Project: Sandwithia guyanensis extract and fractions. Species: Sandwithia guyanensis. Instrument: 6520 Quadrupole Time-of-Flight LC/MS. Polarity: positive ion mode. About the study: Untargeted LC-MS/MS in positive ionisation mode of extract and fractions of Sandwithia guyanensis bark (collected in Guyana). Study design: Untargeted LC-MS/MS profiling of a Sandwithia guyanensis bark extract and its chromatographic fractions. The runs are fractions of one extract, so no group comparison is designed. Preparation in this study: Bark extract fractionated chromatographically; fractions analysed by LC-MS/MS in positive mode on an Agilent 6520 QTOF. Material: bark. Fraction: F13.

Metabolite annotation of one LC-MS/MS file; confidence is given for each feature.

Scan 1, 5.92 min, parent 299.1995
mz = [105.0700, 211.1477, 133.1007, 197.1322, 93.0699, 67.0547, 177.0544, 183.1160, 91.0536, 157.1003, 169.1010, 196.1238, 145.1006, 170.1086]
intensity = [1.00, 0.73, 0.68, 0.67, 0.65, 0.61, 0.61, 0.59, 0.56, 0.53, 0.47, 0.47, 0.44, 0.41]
label = ["C8H9+", "C16H19+", "C10H13+", "C15H17+", "C7H9+", "C5H7+", "", "C14H15+", "C7H7+", "C12H13+", "C13H13+", "C15H16+•", "C11H13+", "C13H14+•"]
Result: Composition C20H27O2+; not identified further. Confidence 1.00.

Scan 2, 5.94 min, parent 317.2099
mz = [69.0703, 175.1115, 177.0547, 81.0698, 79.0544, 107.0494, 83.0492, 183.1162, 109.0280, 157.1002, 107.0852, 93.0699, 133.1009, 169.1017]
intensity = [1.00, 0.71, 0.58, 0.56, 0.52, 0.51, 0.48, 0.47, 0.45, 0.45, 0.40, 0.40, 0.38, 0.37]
label = ["C5H9+", "C12H15O+", "C10H9O3+", "C6H9+", "C6H7+", "C7H7O+", "C5H7O+", "C14H15+", "C6H5O2+", "", "C8H11+", "C7H9+", "C10H13+", "C13H13+"]
Result: Ion C20H29O3+, likely [M+H]+ of C20H28O3; structure open. Confidence 0.77.

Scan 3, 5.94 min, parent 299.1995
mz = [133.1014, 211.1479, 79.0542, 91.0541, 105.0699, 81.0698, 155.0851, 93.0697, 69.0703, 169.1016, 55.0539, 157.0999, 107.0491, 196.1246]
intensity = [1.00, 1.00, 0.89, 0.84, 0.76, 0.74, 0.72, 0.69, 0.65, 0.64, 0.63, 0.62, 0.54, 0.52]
label = ["C10H13+", "C16H19+", "C6H7+", "C7H7+", "C8H9+", "C6H9+", "C12H11+", "C7H9+", "C5H9+", "C13H13+", "C4H7+", "", "C7H7O+", "C15H16+•"]
Result: Composition C20H27O2+; not identified further. Confidence 0.99.

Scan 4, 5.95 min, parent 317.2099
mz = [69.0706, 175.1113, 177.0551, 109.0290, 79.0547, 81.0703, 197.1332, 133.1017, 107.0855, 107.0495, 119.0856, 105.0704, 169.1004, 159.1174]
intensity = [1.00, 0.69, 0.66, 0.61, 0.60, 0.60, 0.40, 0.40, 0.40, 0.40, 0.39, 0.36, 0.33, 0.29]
label = ["C5H9+", "C12H15O+", "C10H9O3+", "C6H5O2+", "C6H7+", "C6H9+", "C15H17+", "C10H13+", "C8H11+", "C7H7O+", "C9H11+", "C8H9+", "C13H13+", "C12H15+"]
Result: Ion C20H29O3+, likely [M+H]+ of C20H28O3; structure open. Confidence 0.77.

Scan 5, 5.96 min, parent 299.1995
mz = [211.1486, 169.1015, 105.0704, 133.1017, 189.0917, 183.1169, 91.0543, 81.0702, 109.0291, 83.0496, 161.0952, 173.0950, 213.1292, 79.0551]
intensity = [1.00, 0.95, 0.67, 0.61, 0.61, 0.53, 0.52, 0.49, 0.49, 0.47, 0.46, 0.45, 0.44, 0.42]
label = ["C16H19+", "C13H13+", "C8H9+", "C10H13+", "C12H13O2+", "C14H15+", "C7H7+", "C6H9+", "C6H5O2+", "C5H7O+", "C11H13O+", "", "", "C6H7+"]
Result: Composition C20H27O2+; not identified further. Confidence 1.00.

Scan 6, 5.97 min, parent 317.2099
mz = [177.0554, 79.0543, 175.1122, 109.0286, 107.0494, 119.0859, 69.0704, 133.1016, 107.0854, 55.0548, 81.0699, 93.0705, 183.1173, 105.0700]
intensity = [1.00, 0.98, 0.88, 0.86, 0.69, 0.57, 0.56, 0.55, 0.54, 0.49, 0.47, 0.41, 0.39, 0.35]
label = ["C10H9O3+", "C6H7+", "C12H15O+", "C6H5O2+", "C7H7O+", "C9H11+", "C5H9+", "C10H13+", "C8H11+", "C4H7+", "C6H9+", "C7H9+", "C14H15+", "C8H9+"]
Result: Composition C20H29O3+; not identified further. Confidence 1.00.

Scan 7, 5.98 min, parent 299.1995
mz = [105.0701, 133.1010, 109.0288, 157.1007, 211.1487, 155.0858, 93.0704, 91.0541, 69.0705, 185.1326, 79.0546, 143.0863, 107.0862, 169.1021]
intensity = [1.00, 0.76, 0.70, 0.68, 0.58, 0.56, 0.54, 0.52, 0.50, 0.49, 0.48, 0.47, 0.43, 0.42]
label = ["C8H9+", "C10H13+", "C6H5O2+", "C12H13+", "C16H19+", "C12H11+", "C7H9+", "C7H7+", "C5H9+", "C14H17+", "C6H7+", "C11H11+", "C8H11+", "C13H13+"]
Result: Composition C20H27O2+; not identified further. Confidence 1.00.

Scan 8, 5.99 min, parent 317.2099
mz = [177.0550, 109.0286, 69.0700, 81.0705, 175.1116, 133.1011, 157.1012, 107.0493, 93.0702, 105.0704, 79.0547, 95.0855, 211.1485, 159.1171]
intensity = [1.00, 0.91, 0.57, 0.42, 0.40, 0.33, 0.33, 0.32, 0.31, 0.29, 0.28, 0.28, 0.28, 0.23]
label = ["C10H9O3+", "C6H5O2+", "C5H9+", "C6H9+", "C12H15O+", "C10H13+", "C12H13+", "C7H7O+", "C7H9+", "C8H9+", "C6H7+", "C7H11+", "C16H19+", "C12H15+"]
Result: Composition C20H29O3+; not identified further. Confidence 1.00.

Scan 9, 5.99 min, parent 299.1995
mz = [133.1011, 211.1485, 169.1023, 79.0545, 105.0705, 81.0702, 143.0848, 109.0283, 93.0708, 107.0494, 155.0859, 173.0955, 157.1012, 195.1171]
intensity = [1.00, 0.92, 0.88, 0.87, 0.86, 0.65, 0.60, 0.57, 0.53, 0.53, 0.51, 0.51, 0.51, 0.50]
label = ["C10H13+", "C16H19+", "", "C6H7+", "C8H9+", "C6H9+", "C11H11+", "C6H5O2+", "C7H9+", "C7H7O+", "C12H11+", "C12H13O+", "C12H13+", "C15H15+"]
Result: Composition C20H27O2+; not identified further. Confidence 1.00.

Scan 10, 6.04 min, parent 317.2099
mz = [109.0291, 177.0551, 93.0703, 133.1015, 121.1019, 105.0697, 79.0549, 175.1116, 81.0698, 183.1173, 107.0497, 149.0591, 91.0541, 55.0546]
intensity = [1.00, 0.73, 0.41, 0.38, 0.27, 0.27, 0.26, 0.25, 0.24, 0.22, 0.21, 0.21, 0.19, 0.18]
label = ["C6H5O2+", "C10H9O3+", "C7H9+", "C10H13+", "C9H13+", "C8H9+", "C6H7+", "C12H15O+", "C6H9+", "C14H15+", "C7H7O+", "C9H9O2+", "C7H7+", "C4H7+"]
Result: Composition C20H29O3+; not identified further. Confidence 1.00.

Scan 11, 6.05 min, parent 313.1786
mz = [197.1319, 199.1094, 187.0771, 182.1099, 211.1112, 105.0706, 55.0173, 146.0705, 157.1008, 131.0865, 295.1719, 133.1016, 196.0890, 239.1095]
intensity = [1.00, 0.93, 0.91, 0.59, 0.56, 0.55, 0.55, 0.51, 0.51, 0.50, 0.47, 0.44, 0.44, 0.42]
label = ["C15H17+", "", "", "C14H14+•", "C15H15O+", "C8H9+", "C3H3O+", "", "C12H13+", "C10H11+", "", "C10H13+", "C14H12O+•", ""]
Result: Composition C20H25O3+; not identified further. Confidence 0.98.

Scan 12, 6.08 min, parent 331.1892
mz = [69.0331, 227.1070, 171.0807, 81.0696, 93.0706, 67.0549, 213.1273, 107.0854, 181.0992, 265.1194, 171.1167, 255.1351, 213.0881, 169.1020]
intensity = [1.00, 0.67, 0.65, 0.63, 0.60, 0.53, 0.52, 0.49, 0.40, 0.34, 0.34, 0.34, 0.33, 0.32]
label = ["C4H5O+", "C15H15O2+", "C12H11O+", "C6H9+", "C7H9+", "C5H7+", "C15H17O+", "C8H11+", "", "", "C13H15+", "", "", "C13H13+"]
Result: Composition C20H27O4+; not identified further. Confidence 0.98.

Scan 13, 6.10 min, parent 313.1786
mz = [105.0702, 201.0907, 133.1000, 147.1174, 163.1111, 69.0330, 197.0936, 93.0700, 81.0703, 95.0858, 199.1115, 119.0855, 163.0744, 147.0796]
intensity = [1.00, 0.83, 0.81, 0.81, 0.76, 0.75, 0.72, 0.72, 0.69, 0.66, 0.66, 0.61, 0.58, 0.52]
label = ["C8H9+", "C13H13O2+", "", "C11H15+", "C11H15O+", "C4H5O+", "", "C7H9+", "C6H9+", "C7H11+", "C14H15O+", "C9H11+", "C10H11O2+", "C10H11O+"]
Result: Composition C20H25O3+; not identified further. Confidence 0.96.

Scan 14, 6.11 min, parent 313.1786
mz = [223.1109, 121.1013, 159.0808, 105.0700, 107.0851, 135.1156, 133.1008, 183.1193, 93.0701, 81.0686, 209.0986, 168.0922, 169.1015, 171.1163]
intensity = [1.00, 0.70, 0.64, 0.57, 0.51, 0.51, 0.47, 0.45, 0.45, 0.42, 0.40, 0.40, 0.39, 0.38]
label = ["C16H15O+", "C9H13+", "C11H11O+", "C8H9+", "C8H11+", "", "C10H13+", "", "C7H9+", "", "", "", "C13H13+", "C13H15+"]
Result: Composition C20H25O3+; not identified further. Confidence 0.95.

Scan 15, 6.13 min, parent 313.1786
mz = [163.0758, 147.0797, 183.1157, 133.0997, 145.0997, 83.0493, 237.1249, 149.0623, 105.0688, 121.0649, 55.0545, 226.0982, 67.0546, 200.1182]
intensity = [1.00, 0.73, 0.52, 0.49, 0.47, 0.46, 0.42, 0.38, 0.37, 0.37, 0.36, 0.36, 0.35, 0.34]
label = ["C10H11O2+", "C10H11O+", "", "", "", "C5H7O+", "", "", "", "C8H9O+", "C4H7+", "C15H14O2+•", "C5H7+", ""]
Result: Composition C20H25O3+; not identified further. Confidence 0.98.

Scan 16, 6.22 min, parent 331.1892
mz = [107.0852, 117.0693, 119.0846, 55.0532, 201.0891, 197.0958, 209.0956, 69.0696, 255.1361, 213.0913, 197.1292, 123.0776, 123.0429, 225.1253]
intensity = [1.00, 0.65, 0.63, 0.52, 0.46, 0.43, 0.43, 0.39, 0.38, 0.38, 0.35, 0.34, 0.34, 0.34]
label = ["C8H11+", "C9H9+", "C9H11+", "", "", "C14H13O+", "", "C5H9+", "", "C14H13O2+", "", "", "", ""]
Result: Composition C20H27O4+; not identified further. Confidence 0.97.

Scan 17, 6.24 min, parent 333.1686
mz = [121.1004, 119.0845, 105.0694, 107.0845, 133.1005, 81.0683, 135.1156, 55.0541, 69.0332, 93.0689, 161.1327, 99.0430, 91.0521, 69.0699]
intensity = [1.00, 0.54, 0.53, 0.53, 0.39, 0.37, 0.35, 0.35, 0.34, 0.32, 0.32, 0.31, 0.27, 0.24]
label = ["C9H13+", "", "C8H9+", "", "C10H13+", "", "", "C4H7+", "C4H5O+", "C7H9+", "C12H17+", "", "", "C5H9+"]
Result: Composition C19H25O5+; not identified further. Confidence 0.91.

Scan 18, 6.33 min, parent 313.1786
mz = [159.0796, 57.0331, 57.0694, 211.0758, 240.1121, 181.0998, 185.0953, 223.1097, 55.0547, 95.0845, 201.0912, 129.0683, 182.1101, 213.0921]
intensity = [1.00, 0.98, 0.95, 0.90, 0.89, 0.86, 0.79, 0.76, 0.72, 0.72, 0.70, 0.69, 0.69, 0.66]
label = ["C11H11O+", "C3H5O+", "C4H9+", "C14H11O2+", "", "", "C13H13O+", "", "C4H7+", "", "C13H13O2+", "", "", "C14H13O2+"]
Result: Composition C20H25O3+; not identified further. Confidence 0.97.

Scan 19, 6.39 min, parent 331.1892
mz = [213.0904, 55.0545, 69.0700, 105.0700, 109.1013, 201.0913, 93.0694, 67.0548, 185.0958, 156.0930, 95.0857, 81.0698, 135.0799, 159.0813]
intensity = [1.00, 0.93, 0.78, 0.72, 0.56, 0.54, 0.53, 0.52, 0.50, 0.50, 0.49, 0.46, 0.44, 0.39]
label = ["C14H13O2+", "C4H7+", "C5H9+", "C8H9+", "C8H13+", "C13H13O2+", "C7H9+", "C5H7+", "C13H13O+", "C12H12+•", "C7H11+", "C6H9+", "C9H11O+", "C11H11O+"]
Result: Ion C20H27O4+, likely [M+H]+ of C20H26O4; structure open. Confidence 0.83.

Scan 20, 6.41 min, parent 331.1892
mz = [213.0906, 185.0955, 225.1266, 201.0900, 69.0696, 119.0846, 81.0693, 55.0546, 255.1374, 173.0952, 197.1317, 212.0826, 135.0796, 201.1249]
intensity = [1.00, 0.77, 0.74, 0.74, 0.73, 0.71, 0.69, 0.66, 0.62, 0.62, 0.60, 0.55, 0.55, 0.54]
label = ["C14H13O2+", "C13H13O+", "C16H17O+", "", "C5H9+", "", "C6H9+", "C4H7+", "C17H19O2+", "C12H13O+", "C15H17+", "C14H12O2+•", "C9H11O+", ""]
Result: Composition C20H27O4+; not identified further. Confidence 0.98.

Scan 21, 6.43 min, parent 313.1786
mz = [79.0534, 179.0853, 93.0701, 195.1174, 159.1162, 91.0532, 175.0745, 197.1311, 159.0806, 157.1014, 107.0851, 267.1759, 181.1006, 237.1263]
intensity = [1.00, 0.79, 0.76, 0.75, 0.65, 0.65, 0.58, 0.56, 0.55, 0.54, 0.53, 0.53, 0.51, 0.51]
label = ["C6H7+", "C14H11+", "C7H9+", "C15H15+", "C12H15+", "", "C11H11O2+", "", "C11H11O+", "C12H13+", "C8H11+", "", "C14H13+", ""]
Result: Composition C20H25O3+; not identified further. Confidence 0.94.

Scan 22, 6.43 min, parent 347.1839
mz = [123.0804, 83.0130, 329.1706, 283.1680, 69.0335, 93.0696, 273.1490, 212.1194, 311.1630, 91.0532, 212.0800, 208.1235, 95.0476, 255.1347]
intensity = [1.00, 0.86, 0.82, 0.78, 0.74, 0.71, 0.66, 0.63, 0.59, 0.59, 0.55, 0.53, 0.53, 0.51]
label = ["C8H11O+", "C4H3O2+", "", "", "C4H5O+", "C7H9+", "C17H21O3+", "C15H16O+•", "C20H23O3+", "", "", "", "", ""]
Result: Composition C20H27O5+; not identified further. Confidence 1.00.
Ranked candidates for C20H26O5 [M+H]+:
C=C1C2CCC3C45COC(O)(C(O)C4C(C)(C)C=CC5=O)C3(C2)C1O 13%
C=C1C(=O)C23C(O)CC4C(C)(C=O)CCCC4(C)C2C(=O)CC1C3O 8%
C=C1C(=O)C23CC1CCC2(O)C1(C)CCCC2(C)C(=O)OC(C21)C3O 6%
none of these 73%

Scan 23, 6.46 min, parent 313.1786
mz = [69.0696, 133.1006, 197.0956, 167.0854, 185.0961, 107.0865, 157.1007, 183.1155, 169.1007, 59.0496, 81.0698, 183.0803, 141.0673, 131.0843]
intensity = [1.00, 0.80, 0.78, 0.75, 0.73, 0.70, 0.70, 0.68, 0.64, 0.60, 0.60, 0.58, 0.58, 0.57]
label = ["C5H9+", "C10H13+", "C14H13O+", "C13H11+", "C13H13O+", "C8H11+", "C12H13+", "", "C13H13+", "C3H7O+", "C6H9+", "C13H11O+", "", ""]
Result: Composition C20H25O3+; not identified further. Confidence 0.97.

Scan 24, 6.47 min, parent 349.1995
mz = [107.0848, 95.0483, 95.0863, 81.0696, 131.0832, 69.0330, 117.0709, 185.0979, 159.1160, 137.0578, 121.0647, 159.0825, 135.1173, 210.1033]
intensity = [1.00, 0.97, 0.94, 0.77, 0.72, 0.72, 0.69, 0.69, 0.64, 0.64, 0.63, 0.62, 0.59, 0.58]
label = ["C8H11+", "C6H7O+", "C7H11+", "C6H9+", "", "C4H5O+", "C9H9+", "", "C12H15+", "", "C8H9O+", "", "C10H15+", ""]
Result: Composition C20H29O5+; not identified further. Confidence 0.99.

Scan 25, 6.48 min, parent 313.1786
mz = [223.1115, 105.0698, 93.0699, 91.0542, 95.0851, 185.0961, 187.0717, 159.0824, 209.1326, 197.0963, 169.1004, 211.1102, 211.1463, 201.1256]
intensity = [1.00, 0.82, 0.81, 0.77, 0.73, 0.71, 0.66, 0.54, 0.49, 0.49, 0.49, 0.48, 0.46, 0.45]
label = ["C16H15O+", "C8H9+", "C7H9+", "C7H7+", "C7H11+", "C13H13O+", "", "", "C16H17+", "C14H13O+", "C13H13+", "", "", ""]
Result: Composition C20H25O3+; not identified further. Confidence 0.93.

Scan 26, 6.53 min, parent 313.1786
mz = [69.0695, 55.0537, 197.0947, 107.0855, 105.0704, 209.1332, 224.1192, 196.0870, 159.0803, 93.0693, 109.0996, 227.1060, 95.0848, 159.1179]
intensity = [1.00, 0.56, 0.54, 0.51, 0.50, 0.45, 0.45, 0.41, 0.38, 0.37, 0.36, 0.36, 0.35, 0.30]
label = ["C5H9+", "C4H7+", "", "C8H11+", "C8H9+", "C16H17+", "C16H16O+•", "", "C11H11O+", "C7H9+", "", "C15H15O2+", "C7H11+", ""]
Result: Composition C20H25O3+; not identified further. Confidence 0.98.
Ranked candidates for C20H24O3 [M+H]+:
trenbolone acetate, CC(=O)OC1CCC2C3CCC4=CC(=O)CCC4=C3C=CC12C 32%
none of these 68%

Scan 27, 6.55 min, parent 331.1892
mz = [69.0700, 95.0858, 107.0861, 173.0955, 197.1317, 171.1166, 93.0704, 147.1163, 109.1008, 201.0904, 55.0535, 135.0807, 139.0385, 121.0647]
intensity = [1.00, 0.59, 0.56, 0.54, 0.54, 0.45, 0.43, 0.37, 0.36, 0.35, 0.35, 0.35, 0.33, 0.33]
label = ["C5H9+", "C7H11+", "C8H11+", "C12H13O+", "C15H17+", "C13H15+", "C7H9+", "C11H15+", "C8H13+", "C13H13O2+", "C4H7+", "C9H11O+", "C7H7O3+", "C8H9O+"]
Result: Composition C20H27O4+; not identified further. Confidence 0.99.

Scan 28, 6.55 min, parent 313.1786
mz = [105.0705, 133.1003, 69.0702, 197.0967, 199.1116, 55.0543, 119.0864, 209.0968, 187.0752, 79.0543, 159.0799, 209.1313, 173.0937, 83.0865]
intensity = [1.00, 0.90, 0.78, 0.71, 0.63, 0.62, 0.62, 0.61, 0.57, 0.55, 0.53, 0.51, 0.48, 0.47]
label = ["C8H9+", "C10H13+", "C5H9+", "C14H13O+", "C14H15O+", "C4H7+", "C9H11+", "C15H13O+", "C12H11O2+", "C6H7+", "C11H11O+", "", "", "C6H11+"]
Result: Composition C20H25O3+; not identified further. Confidence 0.99.

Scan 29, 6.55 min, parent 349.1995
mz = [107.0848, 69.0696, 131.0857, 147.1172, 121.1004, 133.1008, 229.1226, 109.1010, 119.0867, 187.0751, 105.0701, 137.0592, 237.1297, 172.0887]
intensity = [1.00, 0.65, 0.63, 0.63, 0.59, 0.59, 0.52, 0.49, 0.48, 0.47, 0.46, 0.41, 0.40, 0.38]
label = ["C8H11+", "C5H9+", "C10H11+", "C11H15+", "C9H13+", "C10H13+", "C15H17O2+", "C8H13+", "", "C12H11O2+", "C8H9+", "C8H9O2+", "", "C12H12O+•"]
Result: Ion C20H29O5+, likely [M+H]+ of C20H28O5; structure open. Confidence 0.92.

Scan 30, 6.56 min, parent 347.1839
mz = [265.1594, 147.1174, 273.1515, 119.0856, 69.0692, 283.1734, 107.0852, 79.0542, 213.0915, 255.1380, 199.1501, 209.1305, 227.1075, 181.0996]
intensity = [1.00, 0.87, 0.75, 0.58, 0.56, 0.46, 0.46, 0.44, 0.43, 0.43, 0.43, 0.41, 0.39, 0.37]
label = ["C19H21O+", "C11H15+", "", "C9H11+", "C5H9+", "", "C8H11+", "C6H7+", "C14H13O2+", "C17H19O2+", "", "", "C15H15O2+", ""]
Result: Composition C20H27O5+; not identified further. Confidence 0.99.

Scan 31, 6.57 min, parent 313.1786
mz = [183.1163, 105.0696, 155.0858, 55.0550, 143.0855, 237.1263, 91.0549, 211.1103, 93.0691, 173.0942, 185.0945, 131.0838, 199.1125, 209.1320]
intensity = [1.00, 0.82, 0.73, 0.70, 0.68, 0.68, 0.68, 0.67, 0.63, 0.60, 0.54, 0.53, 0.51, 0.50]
label = ["C14H15+", "C8H9+", "C12H11+", "C4H7+", "C11H11+", "", "C7H7+", "", "C7H9+", "", "", "", "C14H15O+", "C16H17+"]
Result: Composition C20H25O3+; not identified further. Confidence 0.99.
Ranked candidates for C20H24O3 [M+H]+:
trenbolone acetate, CC(=O)OC1CCC2C3CCC4=CC(=O)CCC4=C3C=CC12C 20%
none of these 80%

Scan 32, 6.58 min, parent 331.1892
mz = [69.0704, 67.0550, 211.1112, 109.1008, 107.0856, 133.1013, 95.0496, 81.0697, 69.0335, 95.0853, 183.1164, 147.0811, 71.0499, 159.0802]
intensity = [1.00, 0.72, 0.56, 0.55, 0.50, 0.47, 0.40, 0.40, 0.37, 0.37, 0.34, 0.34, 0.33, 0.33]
label = ["C5H9+", "C5H7+", "C15H15O+", "C8H13+", "C8H11+", "C10H13+", "C6H7O+", "C6H9+", "C4H5O+", "C7H11+", "C14H15+", "C10H11O+", "C4H7O+", "C11H11O+"]
Result: Ion C20H27O4+, likely [M+H]+ of C20H26O4; structure open. Confidence 0.83.

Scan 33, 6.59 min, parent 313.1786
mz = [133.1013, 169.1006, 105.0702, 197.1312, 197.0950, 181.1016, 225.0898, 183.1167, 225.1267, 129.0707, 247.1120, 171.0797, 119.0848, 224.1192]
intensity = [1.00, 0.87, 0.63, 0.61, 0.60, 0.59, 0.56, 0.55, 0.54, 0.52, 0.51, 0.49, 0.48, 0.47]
label = ["C10H13+", "C13H13+", "C8H9+", "", "", "C14H13+", "", "C14H15+", "C16H17O+", "C10H9+", "C18H15O+", "C12H11O+", "C9H11+", "C16H16O+•"]
Result: Composition C20H25O3+; not identified further. Confidence 0.98.
